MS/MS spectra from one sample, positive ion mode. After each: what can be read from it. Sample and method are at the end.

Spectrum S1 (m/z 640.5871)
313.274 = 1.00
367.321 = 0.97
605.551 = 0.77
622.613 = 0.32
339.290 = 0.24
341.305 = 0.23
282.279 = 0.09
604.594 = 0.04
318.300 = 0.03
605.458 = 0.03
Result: DG 16:0_20:1, C39H74O5, [M+NH4]+; diacylglycerol by its class-specific fragments. Double-bond positions are not determined. Eluted at 20.3 min.
Peaks:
  282.279 = C18H36NO+
  313.274 = C19H37O3+
  339.290 = C21H39O3+
  341.305 = C21H41O3+
  367.321 = C23H43O3+
  605.551 = C39H73O4+ (loss of H2O + NH3)

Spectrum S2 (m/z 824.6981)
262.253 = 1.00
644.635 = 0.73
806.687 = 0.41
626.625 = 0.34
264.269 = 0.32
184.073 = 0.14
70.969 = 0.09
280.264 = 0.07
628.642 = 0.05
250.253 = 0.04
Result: Fragments are those of a hexosylceramide. Mass fits HexCer 43:2;O2, C49H93NO8, as [M+H]+. Eluted at 20.3 min.
Peaks:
  262.253 = C18H32N+
  264.269 = C18H34N+
  280.264 = C18H34NO+
  626.625 = C43H80NO+
  628.642 = C43H82NO+
  644.635 = C43H82NO2+
  806.687 = C49H92NO7+ (loss of H2O)

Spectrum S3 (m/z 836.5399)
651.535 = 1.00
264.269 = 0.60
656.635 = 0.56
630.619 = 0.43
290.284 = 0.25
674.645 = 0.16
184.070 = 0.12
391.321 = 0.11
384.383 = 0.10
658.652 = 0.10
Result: phosphatidylserine; PS 40:6; C46H78NO10P; [M+H]+. Eluted at 20.4 min.
Peaks:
  264.269 = C18H34N+
  290.284 = C20H36N+
  384.383 = C24H50NO2+
  391.321 = C25H43O3+

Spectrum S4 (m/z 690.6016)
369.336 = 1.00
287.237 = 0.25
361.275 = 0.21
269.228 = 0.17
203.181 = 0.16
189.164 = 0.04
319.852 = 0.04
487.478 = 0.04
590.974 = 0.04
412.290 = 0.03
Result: Likely formula C43H76O5 ([M+NH4]+, ion C43H80NO5+). Class: Glycerolipids. Eluted at 20.4 min.
Peaks:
  189.164 = C14H21+
  287.237 = C20H31O+
  361.275 = C23H37O3+
  369.336 = C23H45O3+

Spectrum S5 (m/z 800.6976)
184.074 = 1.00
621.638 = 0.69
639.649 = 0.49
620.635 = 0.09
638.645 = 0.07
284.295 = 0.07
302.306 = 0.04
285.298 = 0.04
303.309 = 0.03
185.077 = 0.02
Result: Unknown. Eluted at 20.4 min.

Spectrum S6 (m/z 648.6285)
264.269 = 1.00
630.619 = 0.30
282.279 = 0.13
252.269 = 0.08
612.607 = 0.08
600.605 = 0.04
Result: Lipid: Cer 18:1;O2/24:1 (C42H81NO3, [M+H]+). Eluted at 20.5 min.
Peaks:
  252.269 = C17H34N+
  264.269 = C18H34N+
  282.279 = C18H36NO+
  612.607 = C42H78NO+ (loss of 2 H2O)
  630.619 = C42H80NO2+ (loss of H2O)

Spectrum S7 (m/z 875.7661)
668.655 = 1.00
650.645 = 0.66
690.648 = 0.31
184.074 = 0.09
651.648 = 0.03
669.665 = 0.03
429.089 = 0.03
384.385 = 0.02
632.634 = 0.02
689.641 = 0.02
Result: No confident match or formula. Eluted at 20.5 min.

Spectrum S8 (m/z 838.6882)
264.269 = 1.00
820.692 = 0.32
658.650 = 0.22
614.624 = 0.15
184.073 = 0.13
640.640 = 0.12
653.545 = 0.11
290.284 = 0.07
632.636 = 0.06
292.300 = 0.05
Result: Unassigned. Eluted at 20.5 min.

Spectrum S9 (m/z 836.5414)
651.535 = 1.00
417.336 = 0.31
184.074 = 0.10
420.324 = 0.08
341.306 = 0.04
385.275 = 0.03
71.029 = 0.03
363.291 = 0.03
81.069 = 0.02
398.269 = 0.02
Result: phosphatidylserine; PS 40:6; C46H78NO10P; [M+H]+. Eluted at 20.6 min.
Peaks:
  341.306 = C21H41O3+
  417.336 = C27H45O3+
  420.324 = C22H47NO4P+

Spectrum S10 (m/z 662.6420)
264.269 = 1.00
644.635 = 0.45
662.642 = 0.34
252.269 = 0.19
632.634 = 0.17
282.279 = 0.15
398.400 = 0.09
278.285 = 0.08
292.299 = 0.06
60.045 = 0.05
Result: Fragments are those of a ceramide. Mass fits Cer 18:1;O2/25:1, C43H83NO3, as [M+H]+. Double-bond positions are not determined. Eluted at 20.6 min.
Peaks:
  60.045 = C2H6NO+
  252.269 = C17H34N+
  264.269 = C18H34N+
  278.285 = C19H36N+
  282.279 = C18H36NO+
  292.299 = C20H38N+
  398.400 = C25H52NO2+
  632.634 = C42H82NO2+ (loss of CH2O)
  644.635 = C43H82NO2+ (loss of H2O)
  662.642 = C43H84NO3+ precursor

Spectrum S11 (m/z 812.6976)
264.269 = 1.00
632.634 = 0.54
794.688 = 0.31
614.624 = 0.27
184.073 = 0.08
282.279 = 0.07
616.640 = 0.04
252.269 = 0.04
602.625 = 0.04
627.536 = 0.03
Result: Level 3: HexCer 18:1;O2/24:0 | C48H93NO8 | [M+H]+. Double-bond positions are not determined. Eluted at 20.6 min.
Peaks:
  264.269 = C18H34N+
  282.279 = C18H36NO+
  614.624 = C42H80NO+
  616.640 = C42H82NO+
  632.634 = C42H82NO2+
  794.688 = C48H92NO7+ (loss of H2O)

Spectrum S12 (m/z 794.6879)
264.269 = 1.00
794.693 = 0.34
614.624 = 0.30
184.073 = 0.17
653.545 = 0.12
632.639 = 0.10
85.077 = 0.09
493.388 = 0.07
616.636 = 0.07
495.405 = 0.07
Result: Likely formula C48H93NO8 ([M+H-H2O]+, ion C48H92NO7+). Eluted at 20.6 min.
Peaks:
  264.269 = C18H34N+
  493.388 = C30H53O5+
  495.405 = C30H55O5+
  614.624 = C42H80NO+
  794.693 = C48H92NO7+ precursor

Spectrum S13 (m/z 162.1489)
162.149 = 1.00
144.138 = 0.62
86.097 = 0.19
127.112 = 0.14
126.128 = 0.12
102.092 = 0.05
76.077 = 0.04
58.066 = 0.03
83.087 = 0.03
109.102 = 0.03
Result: Ion formula C8H20NO2+; adduct and structure open. Eluted at 20.6 min.
Peaks:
  58.066 = C3H8N+
  76.077 = C3H10NO+ (loss of C5H10O)
  86.097 = C5H12N+ (loss of C3H8O2)
  102.092 = C5H12NO+ (loss of C3H8O)
  109.102 = C8H13+ (loss of 2 H2O + NH3)
  126.128 = C8H16N+ (loss of 2 H2O)
  127.112 = C8H15O+ (loss of H2O + NH3)
  144.138 = C8H18NO+ (loss of H2O)
  162.149 = C8H20NO2+ precursor

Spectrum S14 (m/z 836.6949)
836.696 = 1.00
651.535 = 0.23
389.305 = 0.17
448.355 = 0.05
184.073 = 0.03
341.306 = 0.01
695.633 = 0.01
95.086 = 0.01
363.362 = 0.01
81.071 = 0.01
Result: Unknown. Eluted at 20.7 min.

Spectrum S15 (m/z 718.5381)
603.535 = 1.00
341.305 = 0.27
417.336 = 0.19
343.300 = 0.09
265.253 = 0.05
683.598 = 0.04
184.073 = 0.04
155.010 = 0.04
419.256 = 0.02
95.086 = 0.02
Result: Ion formula C39H77NO8P+; adduct and structure open. Class: Glycerophospholipids. Eluted at 20.7 min.
Peaks:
  265.253 = C18H33O+
  341.305 = C21H41O3+
  343.300 = C24H39O+

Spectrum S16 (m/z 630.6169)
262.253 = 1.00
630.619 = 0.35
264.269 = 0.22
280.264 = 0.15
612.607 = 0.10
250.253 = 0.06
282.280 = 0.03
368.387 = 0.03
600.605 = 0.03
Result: Ion formula C42H80NO2+; adduct and structure open. Class: Fatty Acyls. Eluted at 20.7 min.
Peaks:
  250.253 = C17H32N+
  262.253 = C18H32N+
  264.269 = C18H34N+
  280.264 = C18H34NO+
  612.607 = C42H78NO+ (loss of H2O)
  630.619 = C42H80NO2+ precursor

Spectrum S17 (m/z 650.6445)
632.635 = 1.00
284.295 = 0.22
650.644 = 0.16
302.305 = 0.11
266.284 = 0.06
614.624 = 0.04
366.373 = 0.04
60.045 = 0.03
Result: Ion formula C42H84NO3+; adduct and structure open. Class: Sphingolipids. Eluted at 20.7 min.
Peaks:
  266.284 = C18H36N+
  284.295 = C18H38NO+
  302.305 = C18H40NO2+
  366.373 = C24H48NO+
  614.624 = C42H80NO+ (loss of 2 H2O)
  632.635 = C42H82NO2+ (loss of H2O)
  650.644 = C42H84NO3+ precursor

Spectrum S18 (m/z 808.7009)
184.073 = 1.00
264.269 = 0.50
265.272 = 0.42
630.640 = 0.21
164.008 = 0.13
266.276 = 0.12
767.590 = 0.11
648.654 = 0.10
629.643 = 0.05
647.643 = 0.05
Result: Unassigned. Eluted at 20.8 min.

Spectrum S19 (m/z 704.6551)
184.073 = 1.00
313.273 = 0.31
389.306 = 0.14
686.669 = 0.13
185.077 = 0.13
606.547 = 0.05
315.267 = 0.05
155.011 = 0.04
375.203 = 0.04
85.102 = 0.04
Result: No confident match or formula. Eluted at 20.8 min.

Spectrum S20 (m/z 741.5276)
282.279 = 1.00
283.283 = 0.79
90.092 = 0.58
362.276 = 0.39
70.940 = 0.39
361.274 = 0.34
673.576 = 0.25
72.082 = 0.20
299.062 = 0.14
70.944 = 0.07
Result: Unknown. Eluted at 20.9 min.

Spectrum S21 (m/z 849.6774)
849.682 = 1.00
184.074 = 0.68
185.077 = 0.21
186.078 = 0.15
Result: No confident match or formula. Eluted at 21.0 min.

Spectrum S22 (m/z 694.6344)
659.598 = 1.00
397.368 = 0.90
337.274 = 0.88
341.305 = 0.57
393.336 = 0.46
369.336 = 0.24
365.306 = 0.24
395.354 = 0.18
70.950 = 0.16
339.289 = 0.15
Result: Fragments are those of a diacylglycerol. Mass fits DG 40:2, C43H80O5, as [M+NH4]+. Eluted at 21.1 min.
Peaks:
  337.274 = C21H37O3+
  339.289 = C21H39O3+
  341.305 = C21H41O3+
  365.306 = C23H41O3+
  369.336 = C23H45O3+
  393.336 = C25H45O3+
  395.354 = C25H47O3+
  397.368 = C25H49O3+
  659.598 = C43H79O4+ (loss of H2O + NH3)

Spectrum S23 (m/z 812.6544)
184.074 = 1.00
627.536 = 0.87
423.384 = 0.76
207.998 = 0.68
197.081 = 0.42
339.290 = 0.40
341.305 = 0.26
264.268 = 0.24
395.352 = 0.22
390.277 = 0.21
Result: Ion formula C47H91NO7P+; adduct and structure open. Class: Glycerophospholipids. Eluted at 21.1 min.
Peaks:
  197.081 = C10H13O4+
  264.268 = C18H34N+
  339.290 = C21H39O3+
  341.305 = C21H41O3+
  390.277 = C20H41NO4P+
  395.352 = C25H47O3+
  423.384 = C27H51O3+

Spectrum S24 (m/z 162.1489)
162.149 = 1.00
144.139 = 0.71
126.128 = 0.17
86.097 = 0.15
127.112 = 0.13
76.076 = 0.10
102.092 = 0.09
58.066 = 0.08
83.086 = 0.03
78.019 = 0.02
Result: Ion formula C8H20NO2+; adduct and structure open. Eluted at 21.1 min.
Peaks:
  58.066 = C3H8N+
  76.076 = C3H10NO+ (loss of C5H10O)
  86.097 = C5H12N+ (loss of C3H8O2)
  102.092 = C5H12NO+ (loss of C3H8O)
  126.128 = C8H16N+ (loss of 2 H2O)
  127.112 = C8H15O+ (loss of H2O + NH3)
  144.139 = C8H18NO+ (loss of H2O)
  162.149 = C8H20NO2+ precursor

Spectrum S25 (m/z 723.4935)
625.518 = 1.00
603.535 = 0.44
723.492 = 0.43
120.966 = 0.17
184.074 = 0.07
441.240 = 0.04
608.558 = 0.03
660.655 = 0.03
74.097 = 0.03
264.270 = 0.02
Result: Likely formula C39H73O8P ([M+Na]+, ion C39H73NaO8P+). Class: Glycerophospholipids. Eluted at 21.1 min.
Peaks:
  603.535 = C37H72NaO4+
  625.518 = C39H70NaO4+ (loss of H3PO4)
  723.492 = C39H73NaO8P+ precursor

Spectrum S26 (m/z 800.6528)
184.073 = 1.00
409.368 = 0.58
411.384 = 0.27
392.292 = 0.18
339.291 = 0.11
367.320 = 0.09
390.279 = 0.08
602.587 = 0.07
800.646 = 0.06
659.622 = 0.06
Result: [M+H]+ of PC O-38:2, C46H90NO7P (rule-based lipid annotation). Eluted at 21.2 min.
Peaks:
  339.291 = C24H37N+•
  367.320 = C23H43O3+
  392.292 = C20H43NO4P+
  409.368 = C26H49O3+
  411.384 = C26H51O3+
  602.587 = C40H76NO2+
  800.646 = C46H91NO7P+ precursor

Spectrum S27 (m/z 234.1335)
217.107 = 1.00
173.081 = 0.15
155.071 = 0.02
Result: Ion formula C10H20NO5+; adduct and structure open. Eluted at 21.2 min.
Peaks:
  173.081 = C8H13O4+ (loss of C2H7NO)
  217.107 = C10H17O5+ (loss of NH3)

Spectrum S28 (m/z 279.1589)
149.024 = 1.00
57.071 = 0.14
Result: Likely formula C16H22O4 ([M+H]+, ion C16H23O4+). Class: Benzene and substituted derivatives. Eluted at 21.2 min.
Possible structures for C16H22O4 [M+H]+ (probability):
  Dibutyl phthalate, CCCCOC(=O)c1ccccc1C(=O)OCCCC 30%
  Diisobutyl phthalate, CC(C)COC(=O)c1ccccc1C(=O)OCC(C)C 12%
  MEHP, CCCCC(CC)COC(=O)c1ccccc1C(=O)O 5%
  not listed 53%
Peaks:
  57.071 = C4H9+
  149.024 = C8H5O3+

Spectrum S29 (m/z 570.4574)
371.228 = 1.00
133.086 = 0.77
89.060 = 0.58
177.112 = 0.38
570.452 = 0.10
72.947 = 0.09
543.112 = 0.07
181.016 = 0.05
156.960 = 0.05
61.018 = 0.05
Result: Likely formula C29H60O9 ([M+NH4]+, ion C29H64NO9+). Eluted at 21.2 min.
Possible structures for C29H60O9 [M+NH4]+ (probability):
  CCCCCCCCCCCC(C)OCCOCCOCCOCCOCCOCCOCCOCCO 23%
  CCCCCCCCCCCCCOCCOCCOCCOCCOCCOCCOCCOCCO 6%
  CCCCCCC(CCCCCC)OCCOCCOCCOCCOCCOCCOCCOCCO (in silico) 3%
  not listed 68%
Peaks:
  89.060 = C4H9O2+
  133.086 = C6H13O3+
  177.112 = C8H17O4+
  371.228 = C16H35O9+
  570.452 = C29H64NO9+ precursor

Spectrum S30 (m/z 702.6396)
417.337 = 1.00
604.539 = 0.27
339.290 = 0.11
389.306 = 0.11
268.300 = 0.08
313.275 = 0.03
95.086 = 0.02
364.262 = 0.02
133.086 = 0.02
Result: Likely formula C45H80O4 ([M+NH4]+, ion C45H84NO4+). Class: Glycerolipids. Eluted at 21.2 min.
Peaks:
  268.300 = C18H38N+
  339.290 = C21H39O3+
  389.306 = C25H41O3+
  417.337 = C27H45O3+

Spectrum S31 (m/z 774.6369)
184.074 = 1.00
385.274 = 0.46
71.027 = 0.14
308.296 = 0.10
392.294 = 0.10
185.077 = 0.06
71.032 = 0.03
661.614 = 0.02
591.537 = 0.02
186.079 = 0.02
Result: Lipid: PC O-36:1 (C44H88NO7P, [M+H]+). Eluted at 21.3 min.
Peaks:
  308.296 = C20H38NO+
  385.274 = C25H37O3+

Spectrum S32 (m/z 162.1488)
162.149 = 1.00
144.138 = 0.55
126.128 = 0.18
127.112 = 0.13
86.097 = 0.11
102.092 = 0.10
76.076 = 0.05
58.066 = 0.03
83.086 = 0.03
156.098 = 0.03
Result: Ion formula C8H20NO2+; adduct and structure open. Eluted at 21.3 min.
Peaks:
  58.066 = C3H8N+
  76.076 = C3H10NO+ (loss of C5H10O)
  83.086 = C6H11+ (loss of C2H9NO2)
  86.097 = C5H12N+ (loss of C3H8O2)
  102.092 = C5H12NO+ (loss of C3H8O)
  126.128 = C8H16N+ (loss of 2 H2O)
  127.112 = C8H15O+ (loss of H2O + NH3)
  144.138 = C8H18NO+ (loss of H2O)
  162.149 = C8H20NO2+ precursor

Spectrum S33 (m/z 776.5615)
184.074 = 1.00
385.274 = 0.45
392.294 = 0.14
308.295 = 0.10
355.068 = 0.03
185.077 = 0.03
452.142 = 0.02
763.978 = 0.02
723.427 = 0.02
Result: Ion formula C45H79NO7P+; adduct and structure open. Class: Glycerophospholipids. Eluted at 21.3 min.
Peaks:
  308.295 = C20H38NO+
  385.274 = C25H37O3+

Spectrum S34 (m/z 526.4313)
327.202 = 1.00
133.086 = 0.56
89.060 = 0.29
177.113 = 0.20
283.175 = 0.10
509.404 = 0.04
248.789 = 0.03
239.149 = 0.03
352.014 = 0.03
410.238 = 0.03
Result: Likely formula C27H56O8 ([M+NH4]+, ion C27H60NO8+). Class: Organooxygen compounds. Eluted at 21.3 min.
Peaks:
  283.175 = C12H27O7+
  327.202 = C14H31O8+
  509.404 = C27H57O8+ (loss of NH3)

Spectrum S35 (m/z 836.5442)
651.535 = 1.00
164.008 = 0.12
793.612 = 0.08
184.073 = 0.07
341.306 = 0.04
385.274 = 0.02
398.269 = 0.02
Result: Level 3: PS 40:6 | C46H78NO10P | [M+H]+. Eluted at 21.3 min.
Peaks:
  341.306 = C21H41O3+

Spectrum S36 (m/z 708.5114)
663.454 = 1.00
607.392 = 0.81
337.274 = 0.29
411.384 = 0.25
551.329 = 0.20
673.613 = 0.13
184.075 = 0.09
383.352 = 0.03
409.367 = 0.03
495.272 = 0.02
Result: Unassigned. Eluted at 21.3 min.

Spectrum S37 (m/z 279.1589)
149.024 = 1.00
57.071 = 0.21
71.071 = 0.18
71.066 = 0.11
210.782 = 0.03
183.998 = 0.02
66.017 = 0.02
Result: Likely formula C16H22O4 ([M+H]+, ion C16H23O4+). Class: Benzene and substituted derivatives. Eluted at 21.3 min.
Possible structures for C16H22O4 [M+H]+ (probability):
  Dibutyl phthalate, CCCCOC(=O)c1ccccc1C(=O)OCCCC 30%
  Diisobutyl phthalate, CC(C)COC(=O)c1ccccc1C(=O)OCC(C)C 13%
  MEHP, CCCCC(CC)COC(=O)c1ccccc1C(=O)O 3%
  not listed 54%
Peaks:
  57.071 = C4H9+
  149.024 = C8H5O3+

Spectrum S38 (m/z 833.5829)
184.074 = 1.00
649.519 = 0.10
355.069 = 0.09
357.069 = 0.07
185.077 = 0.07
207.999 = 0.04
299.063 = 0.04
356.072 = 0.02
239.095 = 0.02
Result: No annotation. Eluted at 21.4 min.

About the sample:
Source: Mus musculus
Mass spectrometer: Q Exactive
Genotype: wild type
Extract: chloroform lipid extract, 3x diluted
Material: whole brain
Data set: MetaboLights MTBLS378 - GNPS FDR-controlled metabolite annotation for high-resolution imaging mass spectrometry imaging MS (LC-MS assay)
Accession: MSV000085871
